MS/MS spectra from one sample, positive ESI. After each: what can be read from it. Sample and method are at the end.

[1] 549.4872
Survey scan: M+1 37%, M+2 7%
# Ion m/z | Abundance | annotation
57.0700 | 84 | C4H9+
67.0541 | 46 | C5H7+
69.0698 | 49 | C5H9+
71.0854 | 66 | C5H11+
81.0698 | 73 | C6H9+
83.0854 | 60 | C6H11+
85.1010 | 43 | C6H13+
95.0855 | 100 | C7H11+
109.1008 | 40 | C8H13+
549.4860 | 80 | C35H65O4+ (precursor)
ID: Composition C35H65O4+; not identified further. Observed at 20.9 min. CE 30.

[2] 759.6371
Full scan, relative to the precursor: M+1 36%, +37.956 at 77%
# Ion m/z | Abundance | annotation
86.0961 | 7 | C5H12N+
124.9995 | 3 | 
184.0727 | 100 | C5H15NO4P+
ID: SM 38:1;O2, C43H87N2O6P, [M+H]+; sphingomyelin by its class-specific fragments. Observed at 20.8 min. CE 30.

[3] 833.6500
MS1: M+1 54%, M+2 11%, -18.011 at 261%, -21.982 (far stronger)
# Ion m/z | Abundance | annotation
86.0961 | 40 | C5H12N+
92.0108 | 5 | C3H3NNaO+
146.9815 | 42 | C2H5NaO4P+
283.0349 | 5 | 
482.0929 | 6 | 
593.8015 | 5 | 
610.5882 | 5 | 
650.5809 | 100 | 
774.5698 | 22 | 
789.8807 | 6 | 
ID: Ion C47H91N2NaO6P+, likely [M+Na]+ of C47H91N2O6P; structure open. Class: Sphingolipids. Observed at 20.9 min. CE 30.

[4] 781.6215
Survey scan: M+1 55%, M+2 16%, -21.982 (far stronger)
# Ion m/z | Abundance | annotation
57.0700 | 15 | C4H9+
71.0853 | 16 | C5H11+
81.0698 | 7 | C6H9+
85.1010 | 11 | C6H13+
86.0959 | 36 | C5H12N+
121.1015 | 6 | C9H13+
146.9812 | 36 | C2H5NaO4P+
395.2273 | 6 | C15H37N2NaO6P+
598.5515 | 100 | C38H73NNaO2+
722.5475 | 28 | 
ID: Ion C43H87N2NaO6P+, likely [M+Na]+ of C43H87N2O6P; structure open. Class: Sphingolipids. Observed at 20.9 min. CE 30.

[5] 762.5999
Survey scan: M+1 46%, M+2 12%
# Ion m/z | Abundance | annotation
86.0961 | 6 | C5H12N+
124.9995 | 3 | 
184.0734 | 100 | C5H15NO4P+
ID: Lipid PC 34:0 (C42H84NO8P, [M+H]+); chains and positions are not fixed. Observed at 20.8 min. CE 30.

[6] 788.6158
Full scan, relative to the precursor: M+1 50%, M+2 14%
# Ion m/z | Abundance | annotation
60.0808 | 2 | 
86.0962 | 8 | C5H12N+
124.9996 | 3 | 
184.0728 | 100 | C5H15NO4P+
ID: Lipid: PC 36:1 (C44H86NO8P, [M+H]+). Observed at 20.8 min. CE 30.

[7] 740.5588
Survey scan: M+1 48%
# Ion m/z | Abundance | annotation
67.0541 | 51 | C5H7+
81.0699 | 81 | C6H9+
92.0097 | 46 | 
93.0695 | 67 | C7H9+
95.0855 | 70 | C7H11+
105.0697 | 38 | C8H9+
107.0853 | 49 | C8H11+
280.3005 | 69 | 
363.2874 | 100 | C23H39O3+
378.2750 | 61 | C19H41NO4P+
ID: Composition C42H79NO7P+; not identified further. Class: Glycerophospholipids. Observed at 20.9 min. CE 30.

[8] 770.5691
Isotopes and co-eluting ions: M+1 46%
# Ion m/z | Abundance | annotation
57.0700 | 30 | C4H9+
71.0854 | 29 | C5H11+
81.0697 | 25 | C6H9+
85.1009 | 19 | C6H13+
93.0697 | 25 | C7H9+
95.0854 | 32 | C7H11+
107.0855 | 16 | C8H11+
109.1009 | 17 | C8H13+
341.3044 | 100 | C21H41O3+
629.5455 | 68 | 
ID: [M+H]+ of PE 38:3, C43H80NO8P (rule-based lipid annotation). Observed at 20.9 min. CE 30.

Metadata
Source: Mus musculus
MS platform: Thermo Q Exactive Orbitrap
Sample: treatment: even-chain fatty acid mix (FA 16:0, FA 16:1(9Z)); material: differentiated adipocytes (cultured cells); time: 96 h; strain: 3T3-L1; genotype: wild type; dose: 100 uM
Title: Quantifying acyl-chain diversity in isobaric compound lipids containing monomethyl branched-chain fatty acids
